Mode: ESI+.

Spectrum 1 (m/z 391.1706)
(70.0660, 279) "C4H8N+"
(72.0816, 234) "C4H10N+"
(86.0971, 279) "C5H12N+"
(130.0865, 234) "C6H12NO2+"
(144.1024, 363) "C7H14NO2+"
(182.0814, 240) "C9H12NO3+"
(187.1078, 220) "C8H15N2O3+"
(196.0974, 707) "C10H14NO3+"
(210.1325, 290)
(223.1085, 291) "C11H15N2O3+"
(229.1193, 1000) "C10H17N2O4+"
(230.1404, 230) "C11H20NO4+"
(255.1347, 260) "C12H19N2O4+"
(307.1861, 536)
(325.1400, 272) "C15H21N2O6+ (loss of CH6O3)"
(337.1404, 288) "C16H21N2O6+ (loss of 3 H2O)"
(355.1512, 665) "C16H23N2O7+ (loss of 2 H2O)"
(373.1623, 701) "C16H25N2O8+ (loss of H2O)"
Interpretation: Ion C16H27N2O9+, likely [M+H]+ of C16H26N2O9; structure open. Eluted at 5.0 min.

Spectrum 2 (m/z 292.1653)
(84.0815, 93) "C5H10N+"
(85.0404, 43) "C3H5N2O+"
(112.0762, 26)
(129.1026, 67) "C6H13N2O+"
(136.0761, 64) "C8H10NO+"
(169.0976, 31)
(191.0818, 32)
(219.0771, 25)
(247.1447, 118) "C14H19N2O2+ (loss of CH3NO)"
(274.1300, 26)
(275.1396, 1000) "C15H19N2O3+ (loss of NH3)"
(276.1432, 46)
(292.1666, 366) "precursor"
Interpretation: The ion is C15H22N3O3+. Likely class: Carboxylic acids and derivatives. Eluted at 4.9 min.

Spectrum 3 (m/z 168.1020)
(93.0706, 21)
(105.0705, 123) "C8H9+ (loss of CH5NO2)"
(107.0498, 358) "C7H7O+ (loss of C2H7NO)"
(121.0653, 1000) "C8H9O+ (loss of CH5NO)"
(126.0554, 20)
(133.0653, 79) "C9H9O+ (loss of H2O + NH3)"
(140.0711, 57) "C7H10NO2+ (loss of C2H4)"
(150.0553, 92)
(150.0920, 73) "C9H12NO+ (loss of H2O)"
(150.1112, 21)
(151.0757, 465) "C9H11O2+ (loss of NH3)"
(168.1024, 216) "precursor"
Interpretation: The ion is C9H14NO2+. Eluted at 5.0 min.

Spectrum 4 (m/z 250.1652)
(70.0660, 107) "C4H8N+"
(72.0816, 64) "C4H10N+"
(84.0815, 64) "C5H10N+"
(86.0971, 97) "C5H12N+"
(97.0291, 57) "C5H5O2+"
(122.0606, 59) "C7H8NO+"
(142.1231, 70) "C8H16NO+"
(156.1024, 54) "C8H14NO2+ (loss of C3H10O3)"
(191.0823, 56)
(204.0657, 145)
(205.0978, 65)
(206.0817, 204)
(214.1449, 58) "C11H20NO3+ (loss of 2 H2O)"
(232.0842, 124)
(232.1553, 1000) "C11H22NO4+ (loss of H2O)"
(233.0932, 257)
(233.1290, 55)
(250.1657, 55) "precursor"
Interpretation: Ion C11H24NO5+, likely [M+H]+ of C11H23NO5; structure open. Eluted at 5.1 min.

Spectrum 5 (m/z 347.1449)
(103.0396, 99) "C4H7O3+"
(173.0716, 75) "C10H9N2O+"
(187.0871, 63) "C11H11N2O+"
(191.0820, 229)
(205.0976, 64) "C11H13N2O2+"
(209.0927, 211) "C10H13N2O3+"
(215.0824, 163) "C12H11N2O2+"
(221.0925, 65) "C11H13N2O3+"
(223.1084, 95) "C11H15N2O3+"
(227.1033, 737) "C10H15N2O4+"
(233.0928, 346) "C12H13N2O3+"
(251.1031, 391) "C12H15N2O4+ (loss of C2H8O4)"
(269.1139, 393) "C12H17N2O5+ (loss of C2H6O3)"
(287.1246, 423) "C12H19N2O6+ (loss of C2H4O2)"
(305.1357, 69) "C12H21N2O7+ (loss of C2H2O)"
(311.1248, 176) "C14H19N2O6+ (loss of 2 H2O)"
(329.1351, 1000) "C14H21N2O7+ (loss of H2O)"
(347.1453, 465) "precursor"
Interpretation: Ion C14H23N2O8+, likely [M+H]+ of C14H22N2O8; structure open. Likely class: Diazines. Eluted at 4.9 min.

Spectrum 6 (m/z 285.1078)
(70.0659, 152) "C4H8N+"
(72.0816, 88) "C4H10N+"
(84.0815, 76) "C5H10N+"
(110.0717, 92)
(138.0638, 70)
(151.0870, 119) "C8H11N2O+"
(153.1026, 115) "C8H13N2O+"
(165.1025, 137) "C9H13N2O+"
(168.0660, 1000) "C8H10NO3+"
(193.0978, 106) "C10H13N2O2+ (loss of C2H4O4)"
(195.1499, 99)
(207.1132, 170) "C11H15N2O2+ (loss of CH2O4)"
(221.1289, 118)
(229.1191, 295) "C10H17N2O4+ (loss of C2O2)"
(239.1033, 400) "C11H15N2O4+ (loss of CH2O2)"
(267.1369, 262)
(268.1196, 91)
(285.1103, 516) "precursor"
Interpretation: The ion is C12H17N2O6+. Eluted at 5.0 min.

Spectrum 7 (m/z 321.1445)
(70.0659, 241) "C4H8N+"
(72.0816, 108) "C4H10N+"
(84.0450, 53) "C4H6NO+"
(84.0815, 89) "C5H10N+"
(86.0972, 119) "C5H12N+"
(109.0291, 83) "C6H5O2+"
(110.0720, 68)
(116.0710, 54) "C5H10NO2+"
(130.0867, 79) "C6H12NO2+"
(137.0603, 54) "C8H9O2+"
(150.0554, 114) "C8H8NO2+"
(168.0661, 90) "C8H10NO3+"
(174.1127, 62) "C8H16NO3+"
(196.0972, 86) "C10H14NO3+"
(231.1135, 63) "C13H15N2O2+ (loss of C3H6O3)"
(262.1067, 59)
(303.1328, 52)
(321.1457, 1000) "precursor"
Interpretation: Tentative composition C16H21N2O5+. Eluted at 5.0 min.

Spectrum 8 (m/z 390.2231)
(70.0659, 38)
(72.0816, 74) "C4H10N+"
(86.0971, 59) "C5H12N+"
(110.0607, 40)
(126.0555, 42) "C6H8NO2+"
(144.1024, 39)
(147.0769, 40) "C5H11N2O3+"
(181.1340, 517) "C10H17N2O+"
(209.1290, 791) "C11H17N2O2+"
(211.1446, 156) "C11H19N2O2+"
(228.1714, 116) "C11H22N3O2+"
(229.1191, 53) "C10H17N2O4+"
(306.1820, 1000) "C16H24N3O3+ (loss of CH8O4)"
(318.1822, 156) "C17H24N3O3+ (loss of H8O4)"
(336.1927, 293) "C17H26N3O4+ (loss of 3 H2O)"
(354.2034, 210) "C17H28N3O5+ (loss of 2 H2O)"
(372.2148, 100) "C17H30N3O6+ (loss of H2O)"
(390.2234, 44) "precursor"
Interpretation: Ion C17H32N3O7+, likely [M+H]+ of C17H31N3O7; structure open. Eluted at 5.1 min.

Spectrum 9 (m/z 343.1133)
(70.0659, 334) "C4H8N+"
(72.0816, 53) "C4H10N+"
(97.0291, 47) "C5H5O2+"
(122.0605, 21)
(147.0768, 59) "C5H11N2O3+"
(148.0610, 24)
(168.0660, 1000) "C8H10NO3+"
(169.0703, 24)
(169.1341, 312)
(196.0610, 122) "C9H10NO4+"
(197.1288, 115) "C10H17N2O2+"
(244.1300, 278)
(247.1299, 54)
(251.1035, 22)
(297.1093, 351) "C13H17N2O6+ (loss of CH2O2)"
(325.1043, 100) "C14H17N2O7+ (loss of H2O)"
(325.1438, 34)
(343.1143, 431) "precursor"
Interpretation: The ion is C14H19N2O8+. Likely class: Carboxylic acids and derivatives. Eluted at 5.0 min.

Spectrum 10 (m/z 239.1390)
(70.0659, 136) "C4H8N+"
(96.0451, 48) "C5H6NO+"
(110.0719, 57)
(111.0445, 58) "C6H7O2+"
(116.0712, 30)
(136.0760, 1000) "C8H10NO+"
(137.0464, 74)
(137.0795, 33)
(154.0503, 107) "C7H8NO3+ (loss of C5H11N)"
(168.0660, 32)
(179.0819, 29)
(179.1185, 68) "C10H15N2O+ (loss of C2H4O2)"
(180.0657, 39)
(194.0819, 39)
(199.0616, 31)
(221.0935, 41)
(222.0765, 84)
(239.1403, 221) "precursor"
Interpretation: Ion C12H19N2O3+, likely [M+H]+ of C12H18N2O3; structure open. Eluted at 4.9 min.

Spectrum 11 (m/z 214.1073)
(70.0659, 43) "C4H8N+"
(81.0342, 44) "C5H5O+"
(97.0290, 87) "C5H5O2+"
(136.0761, 1000) "C8H10NO+ (loss of C2H6O3)"
(143.0581, 123)
(150.0916, 134) "C9H12NO+ (loss of CH2O2 + H2O)"
(152.0710, 94) "C8H10NO2+ (loss of C2H6O2)"
(154.0866, 75) "C8H12NO2+ (loss of C2H4O2)"
(156.0772, 44)
(166.0869, 101) "C9H12NO2+ (loss of CH4O2)"
(168.0658, 49) "C8H10NO3+ (loss of C2H6O)"
(170.0816, 39)
(172.0972, 53) "C8H14NO3+ (loss of C2H2O)"
(178.0870, 253) "C10H12NO2+ (loss of 2 H2O)"
(196.0608, 59)
(196.0975, 633) "C10H14NO3+ (loss of H2O)"
(197.0922, 90)
(214.1076, 934) "precursor"
Interpretation: The ion is C10H16NO4+. Eluted at 5.0 min.

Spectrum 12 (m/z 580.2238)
(57.0344, 100) "C3H5O+"
(61.0290, 45) "C2H5O2+"
(69.0344, 81) "C4H5O+"
(70.0658, 61) "C4H8N+"
(73.0292, 350) "C3H5O2+"
(84.0814, 35)
(85.0290, 122) "C4H5O2+"
(97.0292, 346) "C5H5O2+"
(110.0722, 74)
(111.0443, 35)
(115.0396, 271) "C5H7O3+"
(127.0388, 36)
(133.0503, 84) "C5H9O4+"
(166.0868, 648) "C9H12NO2+"
(184.0974, 1000) "C9H14NO3+"
(256.0830, 34)
(316.1400, 112) "C14H22NO7+"
(448.1800, 41)
Interpretation: Tentative composition C24H38NO15+. Eluted at 5.0 min.

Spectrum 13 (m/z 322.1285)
(70.0659, 230) "C4H8N+"
(72.0815, 167) "C4H10N+"
(110.0708, 109)
(118.0868, 142) "C5H12NO2+"
(130.0866, 108) "C6H12NO2+"
(137.0602, 194) "C8H9O2+"
(150.0554, 376) "C8H8NO2+"
(168.0660, 333) "C8H10NO3+"
(188.0712, 231) "C11H10NO2+"
(196.0974, 429) "C10H14NO3+"
(198.1126, 121) "C10H16NO3+"
(216.0663, 513) "C12H10NO3+"
(234.0767, 605) "C12H12NO4+ (loss of C4H8O2)"
(244.0967, 241)
(258.1339, 256)
(262.1078, 940) "C14H16NO4+ (loss of C2H4O2)"
(304.1352, 216)
(322.1296, 1000) "precursor"
Interpretation: The ion is C16H20NO6+. Eluted at 4.9 min.

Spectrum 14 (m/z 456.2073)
(69.0342, 29)
(85.0292, 81) "C4H5O2+"
(86.0971, 73) "C5H12N+"
(88.0400, 51) "C3H6NO2+"
(97.0290, 37)
(127.0394, 53) "C6H7O3+"
(132.1024, 138) "C6H14NO2+"
(144.1023, 91) "C7H14NO2+"
(145.0499, 48) "C6H9O4+"
(210.1129, 106) "C11H16NO3+"
(212.1288, 32)
(230.1395, 242) "C11H20NO4+"
(248.1500, 90) "C11H22NO5+"
(258.1341, 587) "C12H20NO5+"
(276.1449, 1000) "C12H22NO6+"
(392.1928, 66) "C17H30NO9+ (loss of CH2O2 + H2O)"
(438.1992, 56) "C18H32NO11+ (loss of H2O)"
Interpretation: The ion is C18H34NO12+. Eluted at 4.8 min.

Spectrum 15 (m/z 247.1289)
(69.0343, 44) "C4H5O+"
(70.0659, 42) "C4H8N+"
(72.0815, 381) "C4H10N+"
(86.0971, 1000) "C5H12N+"
(87.1004, 45)
(97.0290, 93) "C5H5O2+"
(98.0970, 97) "C6H12N+"
(102.0555, 266) "C4H8NO2+"
(115.0394, 49) "C5H7O3+"
(133.0610, 42) "C4H9N2O3+"
(144.1023, 44) "C7H14NO2+"
(148.0608, 105) "C5H10NO4+ (loss of C5H9NO)"
(182.0819, 38)
(194.0814, 50) "C10H12NO3+ (loss of 2 H2O + NH3)"
(201.1233, 363)
(212.0924, 42) "C10H14NO4+ (loss of H2O + NH3)"
(229.1271, 38)
(230.1393, 514)
Interpretation: Ion C10H19N2O5+, likely [M+H]+ of C10H18N2O5; structure open. Eluted at 4.9 min.

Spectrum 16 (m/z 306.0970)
(70.0659, 98) "C4H8N+"
(72.0816, 63) "C4H10N+"
(81.0342, 66) "C5H5O+"
(84.0815, 65) "C5H10N+"
(162.0553, 668) "C9H8NO2+"
(200.0712, 117) "C12H10NO2+"
(206.0453, 166) "C10H8NO4+"
(208.0606, 75) "C10H10NO4+ (loss of C5H6O2)"
(211.1448, 104)
(214.0867, 99) "C13H12NO2+ (loss of C2H4O4)"
(215.0709, 70) "C13H11O3+ (loss of C2H5NO3)"
(226.0869, 76) "C14H12NO2+ (loss of CH4O4)"
(227.0710, 439) "C14H11O3+ (loss of CH5NO3)"
(242.0817, 1000) "C14H12NO3+ (loss of CH2O2 + H2O)"
(260.0916, 256)
(270.0762, 214)
(271.0604, 249) "C15H11O5+ (loss of H2O + NH3)"
(288.0868, 648)
Interpretation: Ion C15H16NO6+, likely [M+H]+ of C15H15NO6; structure open. Eluted at 5.1 min.

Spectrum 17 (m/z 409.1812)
(70.0659, 51) "C4H8N+"
(86.0972, 376) "C5H12N+"
(110.0718, 53)
(164.1074, 171) "C10H14NO+"
(196.1336, 58) "C11H18NO2+"
(212.0558, 98) "C9H10NO5+"
(212.1288, 57) "C11H18NO3+"
(230.1395, 154) "C11H20NO4+"
(247.1301, 88) "C10H19N2O5+"
(248.1504, 66) "C11H22NO5+"
(259.1300, 95) "C11H19N2O5+"
(266.0885, 72) "C9H16NO8+"
(277.1476, 46)
(325.1403, 1000) "C15H21N2O6+ (loss of CH8O4)"
(337.1404, 47) "C16H21N2O6+ (loss of H8O4)"
(355.1511, 134) "C16H23N2O7+ (loss of 3 H2O)"
(373.1626, 243) "C16H25N2O8+ (loss of 2 H2O)"
(391.1792, 48)
Interpretation: Ion C16H29N2O10+, likely [M+H]+ of C16H28N2O10; structure open. Likely class: Carboxylic acids and derivatives. Eluted at 5.0 min.

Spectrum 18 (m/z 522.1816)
(57.0343, 43) "C3H5O+"
(61.0293, 20)
(69.0343, 41) "C4H5O+"
(73.0292, 134) "C3H5O2+"
(85.0291, 60) "C4H5O2+"
(97.0291, 431) "C5H5O2+"
(108.0450, 249) "C6H6NO+"
(115.0395, 178) "C5H7O3+"
(126.0554, 1000) "C6H8NO2+"
(133.0501, 28)
(211.0605, 60) "C10H11O5+"
(229.0712, 25)
(258.0970, 45)
(504.2238, 28)
(522.1866, 24) "precursor"
Interpretation: Tentative composition C21H32NO14+. Eluted at 4.9 min.

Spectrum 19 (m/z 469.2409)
(70.0660, 701) "C4H8N+"
(84.0453, 96) "C4H6NO+"
(85.0293, 85) "C4H5O2+"
(101.0714, 85) "C4H9N2O+"
(110.0720, 141) "C5H8N3+"
(115.0872, 146) "C5H11N2O+"
(116.0713, 127) "C5H10NO2+"
(156.0776, 90) "C6H10N3O2+"
(198.1251, 144) "C9H16N3O2+"
(226.1194, 1000) "C10H16N3O3+"
(227.1032, 354) "C10H15N2O4+"
(244.1305, 83) "C10H18N3O4+"
(257.1250, 76) "C10H17N4O4+"
(337.1517, 83) "C15H21N4O5+"
(354.1785, 305) "C15H24N5O5+"
(355.1611, 97)
(385.1812, 76)
(451.1842, 78)
Interpretation: Ion C20H33N6O7+, likely [M+H]+ of C20H32N6O7; structure open. Likely class: Polypeptides. Eluted at 5.0 min.
Possible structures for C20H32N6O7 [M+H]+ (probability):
0.16 NC(=O)CCC(NC(=O)C1CCCN1)C(=O)NC(CCC(N)=O)C(=O)N1CCCC1C(=O)O (in silico)
0.84 not listed

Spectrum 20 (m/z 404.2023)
(70.0659, 79) "C4H8N+"
(81.0340, 51) "C5H5O+"
(85.0291, 45) "C4H5O2+"
(86.0971, 56) "C5H12N+"
(97.0290, 59) "C5H5O2+"
(110.0717, 54) "C5H8N3+"
(111.0448, 45) "C6H7O2+"
(114.0555, 749) "C5H8NO2+"
(128.0712, 58) "C6H10NO2+"
(162.0918, 1000) "C10H12NO+"
(180.1025, 596) "C10H14NO2+"
(206.0819, 64) "C11H12NO3+"
(221.1291, 90) "C12H17N2O2+"
(224.0925, 128) "C11H14NO4+"
(242.1030, 353) "C11H16NO5+"
(269.1493, 44)
(338.1700, 90)
(386.1430, 67)
Interpretation: The ion is C17H30N3O8+. Another ion of the same compound would help confirm this. Eluted at 4.9 min.

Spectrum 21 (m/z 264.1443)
(69.0343, 69) "C4H5O+"
(70.0659, 52) "C4H8N+"
(73.0292, 85) "C3H5O2+"
(85.0292, 54) "C4H5O2+"
(86.0972, 213) "C5H12N+"
(97.0291, 103) "C5H5O2+"
(115.0397, 84) "C5H7O3+"
(131.0582, 100)
(132.1024, 97) "C6H14NO2+"
(133.0501, 62) "C5H9O4+"
(136.0625, 104)
(182.1183, 99) "C10H16NO2+ (loss of CH6O4)"
(200.1286, 1000) "C10H18NO3+ (loss of CH2O2 + H2O)"
(218.1395, 353) "C10H20NO4+ (loss of CH2O2)"
(228.1239, 546) "C11H18NO4+ (loss of 2 H2O)"
(232.0837, 526)
(246.0994, 169)
(246.1339, 704) "C11H20NO5+ (loss of H2O)"
Interpretation: Ion C11H22NO6+, likely [M+H]+ of C11H21NO6; structure open. Likely class: Carboxylic acids and derivatives. Eluted at 5.0 min.
Possible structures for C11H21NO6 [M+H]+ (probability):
0.19 CC(C)CC(NCC(=O)C(O)C(O)CO)C(=O)O
0.06 CC(C)CC(NCC1(O)OCC(O)C1O)C(=O)O (in silico)
0.75 not listed

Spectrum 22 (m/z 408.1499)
(57.0344, 76) "C3H5O+"
(73.0292, 212) "C3H5O2+"
(86.0972, 171)
(97.0290, 60) "C5H5O2+"
(132.1024, 204)
(144.1023, 128)
(210.1130, 130) "C11H16NO3+"
(211.0721, 63)
(212.1284, 59) "C11H18NO3+"
(230.1395, 354) "C11H20NO4+"
(248.1501, 123) "C11H22NO5+"
(258.1341, 530) "C12H20NO5+"
(276.1450, 1000) "C12H22NO6+"
(324.1562, 105)
(336.1562, 81)
(344.1716, 73)
(362.1825, 67)
(372.1688, 74)
Interpretation: Formula only (level 4): ion C16H26NO11+; adduct uncertain. Eluted at 5.1 min.

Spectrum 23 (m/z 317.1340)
(70.0659, 949) "C4H8N+"
(72.0816, 691) "C4H10N+"
(86.0972, 1000) "C5H12N+"
(130.0504, 473) "C5H8NO3+"
(142.0505, 362) "C6H8NO3+"
(142.1231, 271) "C8H16NO+"
(147.0769, 358) "C5H11N2O3+"
(169.1340, 406) "C9H17N2O+"
(170.1377, 631)
(184.0724, 452)
(185.0759, 616)
(187.0726, 445) "C7H11N2O4+"
(197.0926, 265) "C9H13N2O3+"
(215.1396, 260) "C10H19N2O3+"
(221.0927, 353) "C11H13N2O3+ (loss of C2H8O4)"
(239.1026, 375)
(257.1135, 317) "C11H17N2O5+ (loss of C2H4O2)"
(299.1260, 441) "C13H19N2O6+ (loss of H2O)"
Interpretation: Formula C13H20N2O7 ([M+H]+), rings plus double bonds: 5. No structure assigned. Eluted at 5.0 min.

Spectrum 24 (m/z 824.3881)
(97.0288, 90) "C5H5O2+"
(126.0552, 102) "C6H8NO2+"
(129.1026, 227) "C6H13N2O+"
(138.0555, 218) "C7H8NO2+"
(144.0661, 150) "C6H10NO3+"
(147.1134, 282) "C6H15N2O2+"
(168.0657, 141) "C8H10NO3+"
(186.0757, 115) "C6H10N4O3+•"
(195.1133, 176) "C10H15N2O2+"
(204.0873, 178) "C8H14NO5+"
(213.1232, 139) "C8H15N5O2+•"
(258.1450, 277) "C9H18N6O3+•"
(275.1714, 105)
(301.1410, 98) "C13H21N2O6+"
(320.1616, 114) "C16H22N3O4+"
(401.2063, 233)
(418.2314, 1000)
(603.2983, 88)
Interpretation: Ion C33H58N7O17+, likely [M+H]+ of C33H57N7O17; structure open. Likely class: Saccharolipids. Eluted at 5.1 min.
Possible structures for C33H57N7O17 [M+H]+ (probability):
0.10 (NAG)(NAM)-AqK, CC(=O)NC1C(OC2C(CO)OC(O)C(NC(C)=O)C2OC(C)C(=O)NC(C)C(=O)NC(CCC(=O)NC(CCCCN)C(=O)O)C(N)=O)OC(CO)C(O)C1O (in silico)
0.06 CC(=O)NC1C(O)OC(CO)C(OC2OC(CO)C(O)C(OC(C)C(=O)NC(C)C(=O)NC(CCC(=O)NC(CCCCN)C(=O)O)C(N)=O)C2NC(C)=O)C1O
0.84 not listed

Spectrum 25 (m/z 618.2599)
(70.0657, 48) "C4H8N+"
(73.0293, 50) "C3H5O2+"
(85.0292, 206) "C4H5O2+"
(86.0970, 65) "C5H12N+"
(97.0291, 91) "C5H5O2+"
(110.0718, 61)
(115.0396, 43) "C5H7O3+"
(127.0398, 106) "C6H7O3+"
(132.1026, 126) "C6H14NO2+"
(144.1022, 137) "C7H14NO2+"
(145.0504, 93) "C6H9O4+"
(210.1129, 191) "C11H16NO3+"
(230.1388, 200) "C11H20NO4+"
(234.0975, 83) "C9H16NO6+"
(248.1491, 90)
(258.1342, 492) "C12H20NO5+"
(276.1449, 1000) "C12H22NO6+"
(438.1991, 91) "C18H32NO11+"
Interpretation: Ion C24H44NO17+, likely [M+H]+ of C24H43NO17; structure open. Eluted at 4.9 min.

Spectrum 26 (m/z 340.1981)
(70.0659, 358) "C4H8N+"
(81.0343, 61) "C5H5O+"
(84.0815, 46) "C5H10N+"
(86.0972, 106) "C5H12N+"
(110.0719, 246) "C5H8N3+"
(114.0555, 38)
(115.0872, 95) "C5H11N2O+"
(156.0773, 1000) "C6H10N3O2+"
(157.1341, 180) "C8H17N2O+"
(178.0867, 39)
(190.0624, 45)
(198.1249, 74) "C9H16N3O2+"
(207.1131, 84) "C11H15N2O2+"
(226.1193, 248) "C10H16N3O3+"
(262.0812, 38)
(269.1612, 38)
(280.0933, 44)
(322.1360, 134)
Interpretation: Ion C15H26N5O4+, likely [M+H]+ of C15H25N5O4; structure open. Eluted at 5.1 min.

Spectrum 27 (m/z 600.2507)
(57.0342, 37)
(69.0340, 54) "C4H5O+"
(70.0657, 40) "C4H8N+"
(85.0292, 276) "C4H5O2+"
(86.0973, 121) "C5H12N+"
(97.0291, 128) "C5H5O2+"
(110.0715, 58)
(127.0395, 133) "C6H7O3+"
(132.1023, 167) "C6H14NO2+"
(144.1017, 60) "C7H14NO2+"
(145.0500, 103) "C6H9O4+"
(210.1128, 226) "C11H16NO3+"
(230.1395, 295) "C11H20NO4+"
(234.0974, 57) "C9H16NO6+"
(248.1499, 103) "C11H22NO5+"
(258.1341, 537) "C12H20NO5+"
(276.1451, 1000) "C12H22NO6+"
(438.1973, 57)
Interpretation: The ion is C24H42NO16+. Eluted at 5.0 min.

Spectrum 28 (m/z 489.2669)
(70.0659, 142) "C4H8N+"
(84.0453, 81) "C4H6NO+"
(84.0815, 190) "C5H10N+"
(85.0291, 71) "C4H5O2+"
(102.0554, 69) "C4H8NO2+"
(110.0719, 98) "C5H8N3+"
(116.0712, 185) "C5H10NO2+"
(129.1026, 389) "C6H13N2O+"
(144.0661, 231) "C6H10NO3+"
(173.0927, 89) "C7H13N2O3+"
(195.1133, 1000) "C10H15N2O2+"
(218.1509, 284) "C9H20N3O3+"
(240.1348, 208) "C11H18N3O3+"
(284.1616, 154) "C13H22N3O4+"
(327.1203, 61) "C14H19N2O7+"
(329.1833, 67) "C14H25N4O5+"
(383.1940, 136) "C17H27N4O6+"
(472.2431, 171) "C20H34N5O8+ (loss of NH3)"
Interpretation: Ion C20H37N6O8+, likely [M+H]+ of C20H36N6O8; structure open. Likely class: Carboxylic acids and derivatives. Eluted at 5.0 min.

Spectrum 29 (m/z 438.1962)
(69.0346, 58) "C4H5O+"
(85.0291, 209) "C4H5O2+"
(86.0971, 170) "C5H12N+"
(88.0400, 140) "C3H6NO2+"
(97.0291, 90) "C5H5O2+"
(127.0394, 118) "C6H7O3+"
(132.1023, 234) "C6H14NO2+"
(144.1023, 107) "C7H14NO2+"
(145.0499, 86) "C6H9O4+"
(210.1130, 279) "C11H16NO3+"
(212.1287, 83) "C11H18NO3+"
(230.1394, 511) "C11H20NO4+"
(248.1498, 116) "C11H22NO5+"
(258.1341, 756) "C12H20NO5+"
(276.1449, 1000) "C12H22NO6+"
(354.1661, 46)
(392.1929, 62) "C17H30NO9+ (loss of CH2O2)"
(438.2018, 45) "precursor"
Interpretation: The ion is C18H32NO11+. Eluted at 5.1 min.
Possible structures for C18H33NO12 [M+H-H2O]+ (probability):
0.10 CC(C)CC(NCC1(O)OC(CO)C(OC2OC(CO)C(O)C(O)C2O)C1O)C(=O)O
0.04 CC(C)CC(NCC1(O)OCC(O)C(OC2OC(CO)C(O)C(O)C2O)C1O)C(=O)O
0.86 not listed

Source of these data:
Source given for the study: cereal vinegar sediment (food)
MS platform: Q Exactive HF-X
Extract: 80% methanol
Method: positive mode, HSS T3, Q Exactive HF-X
Material: cereal vinegar sediment
Dataset: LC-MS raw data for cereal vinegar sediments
